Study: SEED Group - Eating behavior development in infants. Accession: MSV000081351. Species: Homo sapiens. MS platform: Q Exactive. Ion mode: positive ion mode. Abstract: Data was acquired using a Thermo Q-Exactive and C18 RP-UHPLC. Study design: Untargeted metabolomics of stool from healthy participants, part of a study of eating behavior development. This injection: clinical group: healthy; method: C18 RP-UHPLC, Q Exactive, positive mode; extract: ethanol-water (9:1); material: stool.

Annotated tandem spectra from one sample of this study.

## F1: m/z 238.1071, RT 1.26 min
strong (>30%): 136.0757 [C8H10NO+ tyrosine immonium] 182.0811 [C9H12NO3+ (piece *NC(Cc1ccc(O)cc1)C(=O)O)]
medium (5-30%): 56.9652 89.0597 [C4H9O2+] 119.0491 [C8H7O+] 133.0859 165.0546 [C9H9O3+ (piece *C(Cc1ccc(O)cc1)C(=O)O)] 192.1017 [C11H14NO2+]
weak (<5%): 111.0916 123.0440 [C7H7O2+] 128.1069 137.0791 147.0440 [C9H7O2+] 233.0333
Call: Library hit: CCC(=O)NC(Cc1ccc(O)cc1)C(=O)O; C12H15NO4; [M+H]+.

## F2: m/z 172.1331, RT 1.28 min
strong (>30%): 71.0494 [C4H7O+] 112.1120 [C7H14N+] 126.0913 [C7H12NO+] 172.1330 [C9H18NO2+ precursor]
medium (5-30%): 70.0654 [C4H8N+] 75.0442 [C3H7O2+] 84.0808 [C5H10N+] 85.0648 [C5H9O+] 86.0601 [C4H8NO+] 87.0679 88.0757 [C4H10NO+] 98.0964 [C6H12N+] 154.0863 154.1225 [C9H16NO+]
Call: The ion is C9H18NO2+. Estimated probability 0.97.

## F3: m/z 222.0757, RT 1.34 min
strong (>30%): 121.0647 [C8H9O+] 130.0651 [C9H8N+] 132.0443 [C8H6NO+] 148.0756 [C9H10NO+] 158.0599 [C10H8NO+] 162.0549 [C9H8NO2+] 176.0705 [C10H10NO2+]
medium (5-30%): 72.0810 84.9597 151.1228 176.9806 199.9966 204.0656 [C11H10NO3+] 222.0768 [C11H12NO4+ precursor]
Call: Ion C11H12NO4+, likely [M+H]+ of C11H11NO4; structure open. Estimated probability 0.97.

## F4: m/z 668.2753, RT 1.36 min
strong (>30%): 84.0444 [C4H6NO+] 126.0549 [C6H8NO2+] 188.0706 [C11H10NO2+] 285.0865 [C15H13N2O4+] 302.1124 [C15H16N3O4+] 319.1397
medium (5-30%): 75.0443 [C3H7O2+] 130.0651 [C9H8N+] 138.0553 [C7H8NO2+] 204.0864 [C8H14NO5+] 205.0973 [C11H13N2O2+] 243.0764 [C13H11N2O3+] 260.1031 [C13H14N3O3+] 284.1028 [C15H14N3O3+]
Call: Ion C29H42N5O13+, likely [M+H]+ of C29H41N5O13; structure open. Estimated probability 0.92.

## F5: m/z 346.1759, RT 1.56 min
strong (>30%): 86.0965 [C5H12N+] 187.0866 [C11H11N2O+] 188.0708 [C11H10NO2+] 233.0921 [C12H13N2O3+]
medium (5-30%): 70.0654 [C4H8N+] 89.0597 130.0651 [C9H8N+] 144.0810 [C10H10N+] 146.0601 [C9H8NO+] 158.0603 [C10H8NO+] 159.0918 [C10H11N2+] 171.0916 [C11H11N2+] 203.0818 [C11H11N2O2+] 275.1111
Call: Ion C18H24N3O4+, likely [M+H]+ of C18H23N3O4; structure open. Likely class: Carboxylic acids and derivatives. Estimated probability 0.88.

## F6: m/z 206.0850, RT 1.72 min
strong (>30%): 104.0528 [C4H10NS+] 133.0317 [C5H9O2S+] 150.0583 [C5H12NO2S+] 158.0812 [C7H12NO3+]
medium (5-30%): 56.0499 [C3H6N+] 56.9652 57.0339 [C3H5O+] 70.0654 [C4H8N+] 76.0758 [C3H10NO+] 84.9598 102.0549 [C4H8NO2+] 112.0757 [C6H10NO+] 160.0788 [C7H14NOS+] 201.0070
Call: Ion C8H16NO3S+, likely [M+H]+ of C8H15NO3S; structure open. Likely class: Carboxylic acids and derivatives. Estimated probability 0.99.
Possible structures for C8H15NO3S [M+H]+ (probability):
N-propanoyl-methionine, CCC(=O)NC(CCSC)C(=O)O: 0.17
not listed: 0.83

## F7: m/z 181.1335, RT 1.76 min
strong (>30%): 136.0757 [C8H10NO+] 137.1072 [C8H13N2+] 163.1229 [C10H15N2+] 181.1334 [C10H17N2O+ precursor]
medium (5-30%): 56.9652 111.9683 113.0358 123.0441 123.0803 [C8H11O+] 125.0959 [C8H13O+] 136.1117 [C9H14N+] 164.1068 [C10H14NO+] 165.0546 176.9806
Call: The ion is C10H17N2O+. Estimated probability 0.99.

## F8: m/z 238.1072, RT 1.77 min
strong (>30%): 136.0757 [C8H10NO+ tyrosine immonium] 165.0546 [C9H9O3+ (piece *C(Cc1ccc(O)cc1)C(=O)O)] 182.0811 [C9H12NO3+ (piece *NC(Cc1ccc(O)cc1)C(=O)O)]
medium (5-30%): 89.0597 [C4H9O2+] 119.0491 [C8H7O+] 123.0440 [C7H7O2+] 192.1017 [C11H14NO2+]
weak (<5%): 57.0339 [C3H5O+] 87.0441 [C4H7O2+] 91.0541 [C7H7+ benzyl/tropylium] 133.0859 137.0792 147.0439 [C9H7O2+] 238.1056 [C12H16NO4+ precursor]
Call: Level 2: C12H15NO4 | [M+H]+ | CCC(=O)NC(Cc1ccc(O)cc1)C(=O)O

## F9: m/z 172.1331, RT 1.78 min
strong (>30%): 85.0649 [C5H9O+] 88.0757 [C4H10NO+] 112.1120 [C7H14N+] 154.1226 [C9H16NO+] 172.1331 [C9H18NO2+ precursor]
medium (5-30%): 70.0654 [C4H8N+] 71.0494 [C4H7O+] 84.0809 [C5H10N+] 86.0601 [C4H8NO+] 87.0679 98.0964 [C6H12N+] 100.0756 [C5H10NO+] 101.0835 126.0913 [C7H12NO+]
Call: Ion C9H18NO2+, likely [M+H]+ of C9H17NO2; structure open. Estimated probability 0.85.

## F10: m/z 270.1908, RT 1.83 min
strong (>30%): 59.0496 [C3H7O+] 89.0597 [C4H9O2+] 103.0753 [C5H11O2+] 110.0712 133.0859 253.1646 [C11H25O6+]
medium (5-30%): 70.0653 72.0810 84.9597 86.0964 124.1121 147.1015 [C7H15O3+] 177.1122 [C8H17O4+] 243.0169
Call: The ion is C11H28NO6+. Likely class: Organooxygen compounds. Estimated probability 1.00.

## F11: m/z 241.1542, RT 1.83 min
strong (>30%): 223.1443 [C12H19N2O2+] 241.1556 [C12H21N2O3+ precursor]
medium (5-30%): 70.0654 [C4H8N+] 72.0810 [C4H10N+] 84.0809 [C5H10N+] 84.9597 86.0966 [C5H12N+] 89.0598 90.0630 123.0917 [C7H11N2+] 195.1252 [C11H17NO2+•] 195.1491 [C11H19N2O+] 196.1111 203.9338
Call: Ion C12H21N2O3+, likely [M+H]+ of C12H20N2O3; structure open. Estimated probability 0.81.

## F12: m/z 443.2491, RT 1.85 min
strong (>30%): 70.0654 [C4H8N+] 73.0287 [C3H5O2+] 89.0597 [C4H9O2+] 215.1393 [C10H19N2O3+]
medium (5-30%): 72.0811 [C4H10N+] 75.0441 [C3H7O2+] 84.0446 [C4H6NO+] 87.0440 [C4H7O2+] 103.0393 [C4H7O3+] 126.0551 [C6H8NO2+] 133.0860 138.0553 [C7H8NO2+] 201.1235 [C9H17N2O3+] 229.1551 [C11H21N2O3+]
Call: Ion C20H35N4O7+, likely [M+H]+ of C20H34N4O7; structure open. Likely class: Polypeptides. Estimated probability 0.97.

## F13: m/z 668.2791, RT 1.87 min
strong (>30%): 84.0445 [C4H6NO+] 126.0549 [C6H8NO2+] 188.0704 [C11H10NO2+] 302.1124 [C15H16N3O4+] 319.1395
medium (5-30%): 130.0650 [C9H8N+] 138.0547 [C7H8NO2+] 168.0650 [C8H10NO3+] 204.0868 [C8H14NO5+] 205.0972 [C11H13N2O2+] 243.0759 [C13H11N2O3+] 260.1038 [C13H14N3O3+] 284.1021 [C15H14N3O3+] 285.0864 [C15H13N2O4+]
Call: Ion C29H42N5O13+, likely [M+H]+ of C29H41N5O13; structure open. Estimated probability 0.92.

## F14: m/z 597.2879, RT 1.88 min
strong (>30%): 70.0654 [C4H8N+]
medium (5-30%): 98.0601 [C5H8NO+] 116.0704 [C5H10NO2+] 126.0546 [C6H8NO2+] 138.0549 [C7H8NO2+] 155.0813 [C7H11N2O2+] 227.1025 [C10H15N2O4+] 256.1289 [C11H18N3O4+] 324.1556 [C15H22N3O5+] 439.2186 [C20H31N4O7+] 482.2249 [C21H32N5O8+]
weak (<5%): 195.1121 199.1069 [C9H15N2O3+] 342.1640
Call: Ion C26H41N6O10+, likely [M+H]+ of C26H40N6O10; structure open. Likely class: Polypeptides. Estimated probability 0.98.

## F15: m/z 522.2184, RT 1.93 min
strong (>30%): 84.0444 [C4H6NO+] 126.0549 [C6H8NO2+] 188.0706 [C11H10NO2+] 285.0866 [C15H13N2O4+] 302.1115 [C12H18N2O7+•] 319.1403 [C15H19N4O4+]
medium (5-30%): 70.0654 [C4H8N+] 130.0651 [C9H8N+] 138.0547 [C7H8NO2+] 186.0777 [C9H8N5+] 204.0871 205.0968 [C11H13N2O2+] 243.0763 [C13H11N2O3+] 284.1018 [C15H14N3O3+]
Call: Ion C23H32N5O9+, likely [M+H]+ of C23H31N5O9; structure open. Likely class: Carboxylic acids and derivatives. Estimated probability 0.98.
Possible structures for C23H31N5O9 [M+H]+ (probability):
CC(=O)NC1C(NC(=O)CC(N)C(=O)NC(Cc2c[nH]c3ccccc23)C(=O)O)OC(CO)C(O)C1O (in silico): 0.20
not listed: 0.80

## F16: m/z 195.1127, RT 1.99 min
strong (>30%): 89.0597 195.1128 [C10H15N2O2+ precursor]
medium (5-30%): 133.0859 135.0441 [C8H7O2+] 149.1074 [C9H13N2+] 177.1022 [C10H13N2O+]
weak (<5%): 56.9653 70.0655 [C4H8N+] 84.9598 86.0965 [C5H12N+] 98.0602 [C5H8NO+] 107.0702 136.0994 149.0125
Call: Ion C10H15N2O2+, likely [M+H]+ of C10H14N2O2; structure open. Estimated probability 0.73.

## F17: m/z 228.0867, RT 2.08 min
strong (>30%): 164.0707 [C9H10NO2+] 182.0812 [C9H12NO3+] 228.0858 [C10H14NO5+ precursor]
medium (5-30%): 56.9652 70.0654 [C4H8N+] 86.0965 88.0757 [C4H10NO+] 154.0862 [C8H12NO2+] 161.0647 200.0919 [C9H14NO4+] 206.0700 210.0763 [C10H12NO4+] 210.1124 224.0807
Call: The ion is C10H14NO5+. Estimated probability 0.99.

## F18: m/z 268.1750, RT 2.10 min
strong (>30%): 87.0441 [C4H7O2+] 89.0597 [C4H9O2+] 110.0713 131.0703 [C6H11O3+] 133.0858
medium (5-30%): 59.0496 [C3H7O+] 103.0752 [C5H11O2+] 175.0965 [C8H15O4+] 177.1123 [C8H17O4+] 183.0778 221.1370 223.1565 251.1493 [C11H23O6+] 268.1712
Call: Ion C11H26NO6+, likely [M+NH4]+ of C11H22O6; structure open. Estimated probability 0.91.
Possible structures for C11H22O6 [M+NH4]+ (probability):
COCCOCCOCCOCCOCC=O: 0.21
methyl 3-[2-[2-(2-methoxyethoxy)ethoxy]ethoxy]propanoate, COCCOCCOCCOCCC(=O)OC: 0.14
not listed: 0.65

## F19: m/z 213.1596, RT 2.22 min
strong (>30%): 84.0809 [C5H10N+] 126.0913 [C7H12NO+]
medium (5-30%): 70.0654 [C4H8N+] 213.1599 [C11H21N2O2+ precursor]
weak (<5%): 85.0842 88.0757 [C4H10NO+] 127.0947 154.1226 [C9H16NO+]
Call: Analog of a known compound (CCCC(=O)NCCCCNC(C)=O); mass difference +12.0000, +C. Formula C11H20N2O2, [M+H]+. The link is tentative.

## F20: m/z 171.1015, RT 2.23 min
strong (>30%): 83.0856 [C6H11+] 88.9526 93.0698 [C7H9+] 107.0854 [C8H11+] 110.0600 111.0803 [C7H11O+] 125.0960 [C8H13O+] 152.0705
medium (5-30%): 55.0547 [C4H7+] 56.9652 69.0701 [C5H9+] 126.0912 153.0738 153.0908 [C9H13O2+]
Call: The ion is C9H15O3+. Estimated probability 0.99.

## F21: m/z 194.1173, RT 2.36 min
strong (>30%): 121.0648 [C8H9O+ (piece *CCc1ccc(O)cc1)]
medium (5-30%): 56.9652 84.9598 89.0597 98.0600 [C5H8NO+] 120.0807 [C8H10N+] 133.0860 135.0441 [C8H7O2+] 138.0913 [C8H12NO+ (piece *NCCc1ccc(O)cc1)] 177.0220 194.1173 [C11H16NO2+ precursor]
weak (<5%): 123.0917 148.0756 [C9H10NO+] 172.0045
Call: Level 2: C11H15NO2 | [M+H]+ | CCC(=O)NCCc1ccc(O)cc1

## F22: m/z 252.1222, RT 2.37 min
strong (>30%): 136.0757 [C8H10NO+ tyrosine immonium] 165.0546 [C9H9O3+ (piece *C(Cc1ccc(O)cc1)C(=O)O)] 182.0811 [C9H12NO3+ (piece *NC(Cc1ccc(O)cc1)C(=O)O)]
medium (5-30%): 71.0494 [C4H7O+ (piece *C(=O)CCC)] 119.0491 [C8H7O+] 123.0440 [C7H7O2+] 145.0283 147.0440 [C9H7O2+] 177.0546 206.1176 [C12H16NO2+]
weak (<5%): 91.0542 [C7H7+ benzyl/tropylium] 137.0792 166.0580 183.0845
Call: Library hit: Tyr-C4:0; C13H17NO4; [M+H]+; CCCC(=O)NC(Cc1ccc(O)cc1)C(=O)O.

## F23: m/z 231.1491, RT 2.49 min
strong (>30%): 111.0916 [C6H11N2+] 121.0647 [C8H9O+] 231.1491 [C14H19N2O+ precursor]
weak (<5%): 86.0964 93.0698 [C7H9+] 103.0542 112.0950 122.0680
Call: The ion is C14H19N2O+. Estimated probability 0.99.

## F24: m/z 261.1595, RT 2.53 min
strong (>30%): 121.0648 [C8H9O+] 243.1491 [C15H19N2O+] 261.1595 [C15H21N2O2+ precursor]
medium (5-30%): 70.0654 [C4H8N+] 72.0810 [C4H10N+] 81.0700 [C6H9+] 84.0808 [C5H10N+] 85.0285 [C4H5O2+] 86.0966 [C5H12N+] 123.0915 [C7H11N2+] 141.1021 [C7H13N2O+] 156.1019 [C8H14NO2+] 175.0278 238.0384
Call: The ion is C15H21N2O2+. Estimated probability 0.99.

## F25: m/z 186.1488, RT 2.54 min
strong (>30%): 102.0913 [C5H12NO+] 112.1120 [C7H14N+] 126.0549 126.1277 [C8H16N+] 140.1069 [C8H14NO+] 168.1382 [C10H18NO+] 186.1488 [C10H20NO2+ precursor]
medium (5-30%): 84.0445 [C4H6NO+] 84.0808 [C5H10N+] 85.0648 [C5H9O+] 86.0601 [C4H8NO+] 98.0964 [C6H12N+] 100.0756 [C5H10NO+] 101.0836
Call: The ion is C10H20NO2+. Estimated probability 0.98.

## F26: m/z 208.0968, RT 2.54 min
strong (>30%): 120.0808 [C8H10N+] 162.1277
medium (5-30%): 84.9597 90.0550 [C3H8NO2+] 91.0542 [C7H7+] 161.0121 162.0913 [C10H12NO+] 166.0862 [C9H12NO2+] 180.1382 184.9693
weak (<5%): 121.0648 [C8H9O+] 121.0841 143.9967 208.0981 [C11H14NO3+ precursor]
Call: Ion C11H14NO3+, likely [M+H]+ of C11H13NO3; structure open. Estimated probability 0.94.
Possible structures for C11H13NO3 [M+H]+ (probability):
N-acetylphenylalanine, CC(=O)NC(Cc1ccccc1)C(=O)O: 0.12
not listed: 0.88

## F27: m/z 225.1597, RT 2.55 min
strong (>30%): 225.1598 [C12H21N2O2+ precursor]
medium (5-30%): 85.0285 [C4H5O2+] 111.0916 [C6H11N2+] 123.1168 [C9H15+] 138.0525 207.1497 [C12H19N2O+]
weak (<5%): 72.0810 [C4H10N+] 131.0629 142.0176 179.0209 179.1540 [C11H19N2+] 201.0971 203.0340 219.1077
Call: The ion is C12H21N2O2+. Estimated probability 0.93.

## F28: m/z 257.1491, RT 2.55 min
strong (>30%): 130.0498 [C5H8NO3+] 147.0764 [C5H11N2O3+]
medium (5-30%): 55.0547 [C4H7+] 83.0605 [C4H7N2+] 83.0856 [C6H11+] 84.0445 [C4H6NO+] 101.0709 [C4H9N2O+] 111.0804 [C7H11O+] 128.1070 [C7H14NO+] 129.0658 [C5H9N2O2+] 240.1230 [C12H18NO4+] 257.1492 [C12H21N2O4+ precursor]
weak (<5%): 215.0366 217.0748
Call: Ion C12H21N2O4+, likely [M+H]+ of C12H20N2O4; structure open. Likely class: Carboxylic acids and derivatives. Estimated probability 0.74.
Possible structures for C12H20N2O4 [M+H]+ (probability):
N(2)-[(2E)-3-methylhex-2-enoyl]-glutamine, CCCC(C)=CC(=O)NC(CCC(N)=O)C(=O)O: 0.17
5-amino-2-(hept-2-enoylamino)-5-oxopentanoic acid, CCCCC=CC(=O)NC(CCC(N)=O)C(=O)O (in silico): 0.06
not listed: 0.77

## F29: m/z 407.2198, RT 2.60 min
strong (>30%): 85.0285 [C4H5O2+] 227.1280 [C12H19O4+] 407.2212 [C18H35N2O6S+ precursor]
medium (5-30%): 60.0812 [C3H10N+] 125.0960 [C8H13O+] 130.0862 [C6H12NO2+] 143.1066 [C8H15O2+] 144.1018 [C7H14NO2+] 227.1042
weak (<5%): 286.2009
Call: Ion C18H35N2O6S+, likely [M+H]+ of C18H34N2O6S; structure open. Estimated probability 0.92.
Possible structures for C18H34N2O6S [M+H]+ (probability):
CCCCCC(CC(=O)OC(CC(=O)[O-])C[N+](C)(C)C)SCC(N)C(=O)O (in silico): 0.19
not listed: 0.81

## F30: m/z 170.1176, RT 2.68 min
strong (>30%): 86.0965 [C5H12N+]
medium (5-30%): 56.9652 69.0702 [C5H9+] 72.0810 [C4H10N+] 88.9526 111.0804 [C7H11O+] 112.0757 [C6H10NO+] 124.0463 126.0913 [C7H12NO+] 129.0384 138.0438 142.1226 [C8H16NO+] 147.0488 170.1173 [C9H16NO2+ precursor]
Call: The ion is C9H16NO2+. Estimated probability 0.95.

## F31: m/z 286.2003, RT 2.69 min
strong (>30%): 85.0285 [C4H5O2+] 286.2007 [C15H28NO4+ precursor]
medium (5-30%): 60.0812 [C3H10N+] 125.0960 [C8H13O+] 217.0747 227.1276 [C12H19O4+]
weak (<5%): 70.0653 86.0965 97.1011 144.1018 216.0337 217.0370 235.0851
Call: [M+H]+ of CAR 8:1, C15H27NO4 (rule-based lipid annotation).

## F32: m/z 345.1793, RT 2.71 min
strong (>30%): 239.1179 [C15H15N2O+] 240.1017 [C15H14NO2+] 268.1329 [C17H18NO2+] 282.1119 [C17H16NO3+]
medium (5-30%): 86.0964 [C5H12N+] 89.0597 133.0858 187.1439 [C9H19N2O2+] 212.1074 [C14H14NO+] 240.1384 [C16H18NO+] 299.1390 [C17H19N2O3+] 310.1427 [C19H20NO3+] 328.1544 [C19H22NO4+] 345.1813 [C19H25N2O4+ precursor]
Call: The ion is C19H25N2O4+. Estimated probability 0.98.

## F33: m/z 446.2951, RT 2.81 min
strong (>30%): 89.0597 [C4H9O2+] 133.0859
medium (5-30%): 72.0810 86.0965 87.0441 [C4H7O2+] 177.1121 [C8H17O4+] 271.1300
weak (<5%): 59.0496 70.0655 103.0753 131.0703 147.1018 187.1078 429.2691 [C19H41O10+]
Call: Ion C19H44NO10+, likely [M+NH4]+ of C19H40O10; structure open. Likely class: Organooxygen compounds. Estimated probability 0.97.
Possible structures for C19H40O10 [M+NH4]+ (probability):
nonaethylene glycol monomethyl ether, COCCOCCOCCOCCOCCOCCOCCOCCOCCO: 0.30
OCCOCCOCCCOCCOCCOCCOCCOCCOCCO (in silico): 0.03
not listed: 0.67
